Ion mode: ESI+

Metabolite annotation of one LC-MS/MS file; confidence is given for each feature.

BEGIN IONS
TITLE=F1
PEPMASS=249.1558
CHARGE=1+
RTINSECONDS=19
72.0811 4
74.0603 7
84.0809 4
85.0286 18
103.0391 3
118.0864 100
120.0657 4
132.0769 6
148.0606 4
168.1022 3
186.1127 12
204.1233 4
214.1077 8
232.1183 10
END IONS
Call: Composition C9H21N4O4+; not identified further. This ion alone may not settle the call. Confidence 0.94.
Fragment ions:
132.0769: C4H10N3O2+
118.0864: C5H12NO2+
85.0286: C4H5O2+
74.0603: C3H8NO+

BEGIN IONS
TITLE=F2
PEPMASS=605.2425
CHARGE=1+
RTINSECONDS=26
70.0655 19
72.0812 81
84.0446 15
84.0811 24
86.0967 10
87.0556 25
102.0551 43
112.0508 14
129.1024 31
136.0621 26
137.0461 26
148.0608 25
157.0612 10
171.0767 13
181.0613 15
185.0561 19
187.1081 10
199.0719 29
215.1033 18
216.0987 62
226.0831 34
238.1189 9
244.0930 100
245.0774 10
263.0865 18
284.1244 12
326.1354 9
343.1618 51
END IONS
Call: Ion C23H37N6O13+, likely [M+H]+ of C23H36N6O13; structure open. Confidence 0.96.
Fragment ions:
326.1354: C14H20N3O6+
284.1244: C12H18N3O5+
244.0930: C9H14N3O5+
238.1189: C11H16N3O3+
226.0831: C9H12N3O4+
216.0987: C8H14N3O4+
187.1081: C8H15N2O3+
185.0561: C7H9N2O4+
181.0613: C8H9N2O3+
171.0767: C7H11N2O3+
157.0612: C6H9N2O3+
148.0608: C5H10NO4+
137.0461: C5H5N4O+
136.0621: C5H6N5+
129.1024: C6H13N2O+
112.0508: C4H6N3O+
102.0551: C4H8NO2+
87.0556: C3H7N2O+
86.0967: C5H12N+
84.0811: C5H10N+
84.0446: C4H6NO+
72.0812: C4H10N+
70.0655: C4H8N+
Ranked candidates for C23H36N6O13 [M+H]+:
0.17 CC(C)C(NC(=O)C(CCC(=O)O)NC(=O)C(N)CC(N)=O)C(=O)NC(CC(=O)O)C(=O)NC(CCC(=O)O)C(=O)O (in silico)
0.04 CC(C)C(NC(=O)C(CCC(=O)O)NC(=O)C(N)CC(N)=O)C(=O)NC(CCC(=O)O)C(=O)NC(CC(=O)O)C(=O)O (in silico)
0.79 none of these

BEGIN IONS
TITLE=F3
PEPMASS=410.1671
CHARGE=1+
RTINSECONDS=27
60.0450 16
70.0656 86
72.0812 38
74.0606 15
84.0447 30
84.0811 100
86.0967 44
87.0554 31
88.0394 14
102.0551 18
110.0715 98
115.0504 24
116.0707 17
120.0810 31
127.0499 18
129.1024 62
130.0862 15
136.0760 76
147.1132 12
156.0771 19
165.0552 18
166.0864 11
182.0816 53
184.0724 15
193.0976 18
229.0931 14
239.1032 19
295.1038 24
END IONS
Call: Ion C17H24N5O7+, likely [M+H]+ of C17H23N5O7; structure open. Confidence 0.95.
Fragment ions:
295.1038: C12H15N4O5+
239.1032: C11H15N2O4+
229.0931: C8H13N4O4+
193.0976: C10H13N2O2+
184.0724: C7H10N3O3+
182.0816: C9H12NO3+
166.0864: C9H12NO2+
165.0552: C9H9O3+
156.0771: C6H10N3O2+
147.1132: C6H15N2O2+
136.0760: C8H10NO+
130.0862: C6H12NO2+
129.1024: C6H13N2O+
127.0499: C5H7N2O2+
120.0810: C8H10N+
116.0707: C5H10NO2+
115.0504: C4H7N2O2+
110.0715: C5H8N3+
102.0551: C4H8NO2+
88.0394: C3H6NO2+
87.0554: C3H7N2O+
86.0967: C5H12N+
84.0811: C5H10N+
84.0447: C4H6NO+
74.0606: C3H8NO+
72.0812: C4H10N+
70.0656: C4H8N+
60.0450: C2H6NO+
Ranked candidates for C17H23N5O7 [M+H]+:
0.20 CC(=O)NC(CC(=O)O)C(=O)NC(Cc1cnc[nH]1)C(=O)N1CCCC1C(=O)O (in silico)
0.80 none of these

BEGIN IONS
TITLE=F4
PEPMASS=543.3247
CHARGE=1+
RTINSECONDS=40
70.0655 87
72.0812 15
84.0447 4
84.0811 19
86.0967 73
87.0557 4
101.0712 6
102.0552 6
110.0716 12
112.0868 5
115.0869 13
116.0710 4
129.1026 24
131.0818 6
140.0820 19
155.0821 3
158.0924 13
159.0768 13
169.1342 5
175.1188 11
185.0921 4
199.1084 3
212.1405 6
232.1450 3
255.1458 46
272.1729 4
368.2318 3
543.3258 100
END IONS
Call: Ion C23H43N8O7+, likely [M+H]+ of C23H42N8O7; structure open. Class: Polypeptides. Confidence 0.96.
Fragment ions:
543.3258: C23H43N8O7+ precursor
272.1729: C11H22N5O3+
255.1458: C11H19N4O3+
212.1405: C10H18N3O2+
185.0921: C8H13N2O3+
175.1188: C6H15N4O2+
169.1342: C9H17N2O+
159.0768: C6H11N2O3+
158.0924: C6H12N3O2+
140.0820: C6H10N3O+
131.0818: C5H11N2O2+
129.1026: C6H13N2O+
116.0710: C5H10NO2+
115.0869: C5H11N2O+
112.0868: C5H10N3+
110.0716: C5H8N3+
102.0552: C4H8NO2+
101.0712: C4H9N2O+
87.0557: C3H7N2O+
86.0967: C5H12N+
84.0811: C5H10N+
84.0447: C4H6NO+
72.0812: C4H10N+
70.0655: C4H8N+

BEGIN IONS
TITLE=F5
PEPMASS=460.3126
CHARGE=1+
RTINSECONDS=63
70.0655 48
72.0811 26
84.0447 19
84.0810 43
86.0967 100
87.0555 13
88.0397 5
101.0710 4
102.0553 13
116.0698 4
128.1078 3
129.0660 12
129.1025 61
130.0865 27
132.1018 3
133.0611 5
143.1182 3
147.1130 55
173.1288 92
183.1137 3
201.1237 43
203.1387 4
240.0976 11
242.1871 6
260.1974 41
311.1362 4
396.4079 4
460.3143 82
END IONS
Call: Ion C21H42N5O6+, likely [M+H]+ of C21H41N5O6; structure open. Confidence 0.98.
Fragment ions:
460.3143: C21H42N5O6+ precursor
260.1974: C12H26N3O3+
242.1871: C12H24N3O2+
240.0976: C10H14N3O4+
201.1237: C9H17N2O3+
173.1288: C8H17N2O2+
147.1130: C6H15N2O2+
133.0611: C4H9N2O3+
130.0865: C6H12NO2+
129.1025: C6H13N2O+
129.0660: C5H9N2O2+
102.0553: C4H8NO2+
101.0710: C4H9N2O+
88.0397: C3H6NO2+
87.0555: C3H7N2O+
86.0967: C5H12N+
84.0810: C5H10N+
84.0447: C4H6NO+
72.0811: C4H10N+
70.0655: C4H8N+

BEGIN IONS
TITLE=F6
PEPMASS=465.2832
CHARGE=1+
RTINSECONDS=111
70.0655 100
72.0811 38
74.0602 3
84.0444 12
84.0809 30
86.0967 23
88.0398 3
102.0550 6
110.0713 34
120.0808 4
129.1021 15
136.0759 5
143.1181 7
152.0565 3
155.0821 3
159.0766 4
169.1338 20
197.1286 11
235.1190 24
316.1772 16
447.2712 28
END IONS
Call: Ion C22H37N6O5+, likely [M+H]+ of C22H36N6O5; structure open. Confidence 0.96.
Fragment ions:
447.2712: C22H35N6O4+
316.1772: C16H22N5O2+
235.1190: C11H15N4O2+
197.1286: C10H17N2O2+
169.1338: C9H17N2O+
143.1181: C7H15N2O+
136.0759: C8H10NO+
129.1021: C6H13N2O+
120.0808: C8H10N+
110.0713: C5H8N3+
102.0550: C4H8NO2+
86.0967: C5H12N+
84.0809: C5H10N+
84.0444: C4H6NO+
72.0811: C4H10N+
70.0655: C4H8N+
Ranked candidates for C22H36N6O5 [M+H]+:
0.08 CCC(C)C(NC(=O)C(NC(=O)C1CCCN1C(=O)C(N)Cc1cnc[nH]1)C(C)C)C(=O)O (in silico)
0.07 CC(C)CC(NC(=O)C(NC(=O)C1CCCN1C(=O)C(N)Cc1cnc[nH]1)C(C)C)C(=O)O (in silico)
0.85 none of these

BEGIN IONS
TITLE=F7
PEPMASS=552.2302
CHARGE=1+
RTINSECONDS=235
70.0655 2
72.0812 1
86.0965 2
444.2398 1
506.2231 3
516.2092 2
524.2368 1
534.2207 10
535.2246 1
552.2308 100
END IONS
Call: The ion is best explained as C23H38NO14+.
Fragment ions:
552.2308: C23H38NO14+ precursor
534.2207: C23H36NO13+
524.2368: C22H38NO13+
516.2092: C23H34NO12+
506.2231: C22H36NO12+
86.0965: C5H12N+
72.0812: C4H10N+
70.0655: C4H8N+

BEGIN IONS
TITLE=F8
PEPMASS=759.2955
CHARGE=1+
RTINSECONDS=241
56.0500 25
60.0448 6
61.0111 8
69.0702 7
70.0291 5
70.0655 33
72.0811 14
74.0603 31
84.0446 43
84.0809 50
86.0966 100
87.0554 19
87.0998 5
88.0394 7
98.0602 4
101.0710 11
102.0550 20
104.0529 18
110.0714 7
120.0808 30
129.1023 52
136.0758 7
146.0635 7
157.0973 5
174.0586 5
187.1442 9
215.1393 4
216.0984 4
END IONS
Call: Ion C29H51N4O17S+; neutral C29H50N4O17S, RDBE 7; structure open.
Fragment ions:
216.0984: C8H14N3O4+
187.1442: C9H19N2O2+
174.0586: C7H12NO2S+
157.0973: C7H13N2O2+
146.0635: C6H12NOS+
136.0758: C8H10NO+
129.1023: C6H13N2O+
120.0808: C8H10N+
110.0714: C5H8N3+
104.0529: C4H10NS+
102.0550: C4H8NO2+
101.0710: C4H9N2O+
98.0602: C5H8NO+
88.0394: C3H6NO2+
87.0554: C3H7N2O+
86.0966: C5H12N+
84.0809: C5H10N+
84.0446: C4H6NO+
74.0603: C3H8NO+
72.0811: C4H10N+
70.0655: C4H8N+
70.0291: C3H4NO+
69.0702: C5H9+
61.0111: C2H5S+
60.0448: C2H6NO+
56.0500: C3H6N+

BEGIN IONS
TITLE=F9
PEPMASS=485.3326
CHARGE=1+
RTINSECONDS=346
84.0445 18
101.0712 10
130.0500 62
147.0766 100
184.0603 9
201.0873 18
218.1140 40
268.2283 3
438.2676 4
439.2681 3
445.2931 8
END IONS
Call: Ion C24H45N4O6+, likely [M+H]+ of C24H44N4O6; structure open. Confidence 0.95.
Fragment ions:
218.1140: C8H16N3O4+
201.0873: C8H13N2O4+
184.0603: C8H10NO4+
147.0766: C5H11N2O3+
130.0500: C5H8NO3+
101.0712: C4H9N2O+
84.0445: C4H6NO+
Ranked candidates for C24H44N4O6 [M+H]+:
0.49 CCCCCCCCCCCCCC(=O)NCC(=O)NC(C)C(=O)NC(CCC(N)=O)C(=O)O
0.51 none of these

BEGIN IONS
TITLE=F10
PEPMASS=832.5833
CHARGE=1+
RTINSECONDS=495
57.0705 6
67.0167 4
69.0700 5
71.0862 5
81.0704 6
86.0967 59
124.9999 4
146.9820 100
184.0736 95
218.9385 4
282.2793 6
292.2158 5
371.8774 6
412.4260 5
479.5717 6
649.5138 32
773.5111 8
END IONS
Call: Composition C46H84NNaO8P+; not identified further. Class: Glycerophospholipids. Confidence 0.97.
Fragment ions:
773.5111: C43H75NaO8P+
282.2793: C18H36NO+
146.9820: C2H5NaO4P+
86.0967: C5H12N+
81.0704: C6H9+
71.0862: C5H11+
69.0700: C5H9+
57.0705: C4H9+

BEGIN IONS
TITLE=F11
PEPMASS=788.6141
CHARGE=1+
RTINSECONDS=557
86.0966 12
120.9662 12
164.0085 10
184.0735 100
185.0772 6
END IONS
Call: phosphatidylcholine; PC 36:1; C44H86NO8P; [M+H]+. Only the total of carbons and double bonds is known.
Fragment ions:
184.0735: C5H15NO4P+
86.0966: C5H12N+
